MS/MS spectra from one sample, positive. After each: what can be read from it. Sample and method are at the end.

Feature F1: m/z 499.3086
93.070 : 26% <C7H9+> / 95.049 : 93% <C6H7O+> / 97.065 : 100% <C6H9O+> / 105.070 : 47% <C8H9+> / 111.081 : 50% <C7H11O+> / 133.101 : 23% <C10H13+> / 145.101 : 61% <C11H13+> / 147.116 : 37% <C11H15+>
151.112 : 23% <C10H15O+> / 157.101 : 23% <C12H13+> / 159.117 : 42% <C12H15+> / 161.096 : 69% <C11H13O+> / 171.117 : 24% <C13H15+> / 171.138 : 28% <C10H19O2+> / 173.096 : 54% <C12H13O+> / 175.112 : 30% <C12H15O+>
187.112 : 33% <C13H15O+> / 189.128 : 40% <C13H17O+> / 215.107 : 38% <C14H15O2+> / 241.158 : 22% <C17H21O+> / 463.284 : 40% <C30H39O4+> / 481.296 : 56% <C30H41O5+>
ID: Ion formula C30H43O6+; adduct and structure open. Class: Steroids and steroid derivatives. Estimated probability 1.00. Retention time: 3.7 min.

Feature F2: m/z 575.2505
81.070 : 2% / 91.055 : 3% / 98.984 : 2% / 107.085 : 2% / 119.049 : 11% <C8H7O+> / 121.868 : 2% / 133.065 : 25% <C9H9O+> / 147.044 : 12% <C9H7O2+>
147.117 : 12% <C11H15+> / 161.133 : 2% / 163.039 : 11% <C9H7O3+> / 175.039 : 39% <C10H7O3+> / 177.054 : 2% / 189.127 : 12% <C13H17O+> / 191.143 : 16% <C13H19O+> / 207.066 : 100% <C11H11O4+>
207.138 : 8% <C13H19O2+> / 231.133 : 2% / 311.128 : 7% <C19H19O4+> / 339.122 : 3% / 396.144 : 2% / 529.956 : 2%
ID: Ion formula C30H39O11+; adduct and structure open. Estimated probability 0.98. Retention time: 3.2 min.

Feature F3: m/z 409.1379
347.101 : 2% <C18H16N2NaO4+> / 351.136 : 1% / 377.112 : 10% <C19H18N2NaO5+> / 379.128 : 12% <C19H20N2NaO5+> / 381.141 : 2% <C19H22N2NaO5+> / 409.137 : 100% <C20H22N2NaO6+ precursor>
ID: Ion C20H22N2NaO6+, likely [M+Na]+ of C20H22N2O6; structure open. Estimated probability 0.96. Retention time: 3.4 min.

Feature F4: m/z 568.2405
81.070 : 6% <C6H9+> / 85.029 : 15% <C4H5O2+> / 95.086 : 29% <C7H11+> / 97.029 : 6% <C5H5O2+> / 105.018 : 7% <C3H5O4+> / 109.028 : 7% <C6H5O2+> / 109.101 : 54% <C8H13+> / 121.101 : 27% <C9H13+>
127.039 : 14% <C6H7O3+> / 135.044 : 35% <C8H7O2+> / 137.060 : 19% <C8H9O2+> / 149.060 : 7% <C9H9O2+> / 161.060 : 7% <C10H9O2+> / 163.039 : 81% <C9H7O3+> / 175.077 : 7% / 177.055 : 6% <C10H9O3+>
177.091 : 8% <C11H13O2+> / 201.091 : 14% <C13H13O2+> / 215.070 : 16% <C13H11O3+> / 229.087 : 18% <C14H13O3+> / 257.154 : 100% <C17H21O2+> / 285.149 : 65% <C18H21O3+>
ID: Ion C27H38NO12+, likely [M+NH4]+ of C27H34O12; structure open. Estimated probability 0.98. Retention time: 3.6 min.

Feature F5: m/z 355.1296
80.050 : 1% / 93.057 : 2% / 108.081 : 13% <C7H10N+> / 136.076 : 100% <C8H10NO+> / 172.039 : 25% <C10H6NO2+> / 187.112 : 2% / 204.066 : 38% <C11H10NO3+> / 230.960 : 1%
266.226 : 1% / 309.123 : 2% / 335.389 : 1% / 355.131 : 1% <C19H19N2O5+ precursor>
ID: Level 4: C19H19N2O5+. Retention time: 3.4 min.

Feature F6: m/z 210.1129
107.073 : 2% / 122.097 : 100% <C8H12N+> / 150.092 : 5% <C9H12NO+> / 182.118 : 23% <C10H16NO2+> / 210.113 : 15% <C11H16NO3+ precursor>
ID: Ion C11H16NO3+, likely [M+H]+ of C11H15NO3; structure open. Estimated probability 1.00. Retention time: 3.6 min.
Chance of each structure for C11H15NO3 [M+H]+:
- methyl 2-(3-formyl-2,5-dimethylpyrrol-1-yl)propanoate, COC(=O)C(C)n1c(C)cc(C=O)c1C, p=0.11
- 2-(5-formyl-2,4-dimethyl-1H-pyrrol-3-yl)ethyl acetate, CC(=O)OCCc1c(C)[nH]c(C=O)c1C, p=0.03
- something else, p=0.86

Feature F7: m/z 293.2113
79.054 : 20% <C6H7+> / 81.070 : 39% <C6H9+> / 83.086 : 14% <C6H11+> / 91.054 : 16% <C7H7+> / 93.070 : 22% <C7H9+> / 95.086 : 24% <C7H11+> / 97.065 : 14% <C6H9O+> / 105.070 : 26% <C8H9+>
107.086 : 43% <C8H11+> / 109.065 : 14% <C7H9O+> / 109.101 : 15% <C8H13+> / 119.086 : 26% <C9H11+> / 121.101 : 18% <C9H13+> / 125.097 : 13% <C8H13O+> / 133.101 : 21% <C10H13+> / 145.102 : 16% <C11H13+>
147.117 : 18% <C11H15+> / 149.096 : 16% <C10H13O+> / 159.117 : 12% <C12H15+> / 257.191 : 13% <C18H25O+> / 275.201 : 100% <C18H27O2+> / 293.211 : 15% <C18H29O3+ precursor>
ID: Ion formula C18H29O3+; adduct and structure open. Class: Fatty Acyls. Estimated probability 1.00. Retention time: 3.6 min.

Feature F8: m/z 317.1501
138.055 : 7% <C7H8NO2+> / 138.091 : 2% <C8H12NO+> / 152.071 : 20% <C8H10NO2+> / 166.050 : 23% <C8H8NO3+> / 180.066 : 23% <C9H10NO3+> / 229.096 : 1% / 242.118 : 3% <C15H16NO2+> / 243.113 : 3% <C14H15N2O2+>
246.149 : 3% <C15H20NO2+> / 257.129 : 14% <C15H17N2O2+> / 260.128 : 5% <C15H18NO3+> / 268.097 : 3% <C16H14NO3+> / 272.116 : 25% <C15H16N2O3+•> / 274.095 : 3% / 274.142 : 1% / 285.124 : 38% <C16H17N2O3+>
288.111 : 6% <C15H16N2O4+•> / 289.122 : 2% / 289.154 : 8% <C16H21N2O3+> / 300.125 : 1% / 303.134 : 35% <C16H19N2O4+> / 317.150 : 100% <C17H21N2O4+ precursor>
ID: Ion C17H21N2O4+, likely [M+H]+ of C17H20N2O4; structure open. Estimated probability 0.73. Retention time: 3.7 min.

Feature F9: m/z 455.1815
85.029 : 5% <C4H5O2+> / 85.989 : 4% / 90.115 : 3% / 96.081 : 7% <C6H10N+> / 105.018 : 7% <C3H5O4+> / 109.916 : 3% / 110.097 : 15% <C7H12N+> / 120.081 : 4% <C8H10N+>
127.039 : 6% <C6H7O3+> / 136.076 : 5% <C8H10NO+> / 138.092 : 41% <C8H12NO+> / 138.101 : 5% / 148.075 : 4% <C9H10NO+> / 149.019 : 4% / 166.087 : 100% <C9H12NO2+> / 228.065 : 27% <C13H10NO3+>
258.077 : 9% <C14H12NO4+> / 260.092 : 6% <C14H14NO4+> / 270.076 : 22% <C15H12NO4+> / 381.146 : 19% <C21H21N2O5+> / 411.122 : 4%
ID: Ion C24H27N2O7+, likely [M+H]+ of C24H26N2O7; structure open. Estimated probability 0.97. Retention time: 3.4 min.

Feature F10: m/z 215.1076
79.054 : 12% <C6H7+> / 91.054 : 13% <C7H7+> / 93.070 : 14% <C7H9+> / 105.070 : 15% <C8H9+> / 107.049 : 16% <C7H7O+> / 117.070 : 11% <C9H9+> / 121.065 : 48% <C8H9O+> / 131.086 : 11% <C10H11+>
133.065 : 13% <C9H9O+> / 145.065 : 15% <C10H9O+> / 145.101 : 20% <C11H13+> / 154.079 : 12% <C12H10+•> / 155.086 : 13% <C12H11+> / 159.081 : 23% <C11H11O+> / 159.117 : 32% <C12H15+> / 169.102 : 31% <C13H13+>
173.096 : 35% <C12H13O+> / 179.086 : 14% <C14H11+> / 182.073 : 11% <C13H10O+•> / 187.112 : 73% <C13H15O+> / 197.096 : 60% <C14H13O+> / 215.107 : 100% <C14H15O2+ precursor>
ID: Ion formula C14H15O2+; adduct and structure open. Estimated probability 1.00. Retention time: 3.3 min.

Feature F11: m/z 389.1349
108.081 : 7% <C7H10N+> / 136.039 : 4% / 136.076 : 46% <C8H10NO+> / 150.091 : 5% <C9H12NO+> / 154.050 : 20% <C7H8NO3+> / 160.040 : 6% <C9H6NO2+> / 164.071 : 9% <C9H10NO2+> / 173.108 : 1%
198.092 : 4% / 201.102 : 2% / 213.103 : 5% <C13H13N2O+> / 229.097 : 2% / 241.098 : 20% <C14H13N2O2+> / 259.108 : 21% <C14H15N2O3+> / 269.092 : 12% <C15H13N2O3+> / 277.119 : 14% <C14H17N2O4+>
287.103 : 96% <C15H15N2O4+> / 305.113 : 100% <C15H17N2O5+> / 311.102 : 2% / 329.113 : 28% <C17H17N2O5+> / 339.098 : 5% <C18H15N2O5+> / 357.109 : 69% <C18H17N2O6+>
ID: Ion C19H21N2O7+, likely [M+H]+ of C19H20N2O7; structure open. Estimated probability 0.96. Retention time: 3.2 min.

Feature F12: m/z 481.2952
95.049 : 80% <C6H7O+> / 97.065 : 31% <C6H9O+> / 105.070 : 19% <C8H9+> / 123.081 : 16% <C8H11O+> / 133.102 : 13% <C10H13+> / 136.076 : 16% / 145.101 : 15% <C11H13+> / 147.117 : 27% <C11H15+>
159.117 : 18% <C12H15+> / 173.097 : 13% <C12H13O+> / 175.112 : 13% <C12H15O+> / 187.112 : 14% <C13H15O+> / 189.127 : 27% <C13H17O+> / 297.087 : 18% / 315.097 : 13% / 329.114 : 17%
344.102 : 36% / 371.122 : 12% / 372.134 : 28% / 431.144 : 23% / 463.287 : 19% / 481.296 : 100% <C30H41O5+ precursor>
ID: Ion formula C30H41O5+; adduct and structure open. Estimated probability 0.98. Retention time: 3.7 min.

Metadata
Species: Cucumis melo (melon)
Acquired on: Q Exactive
Material: leaves
Time: 5 days
Treatment: Bacillus subtilis 3610 alone
Data set: bacterized leaves
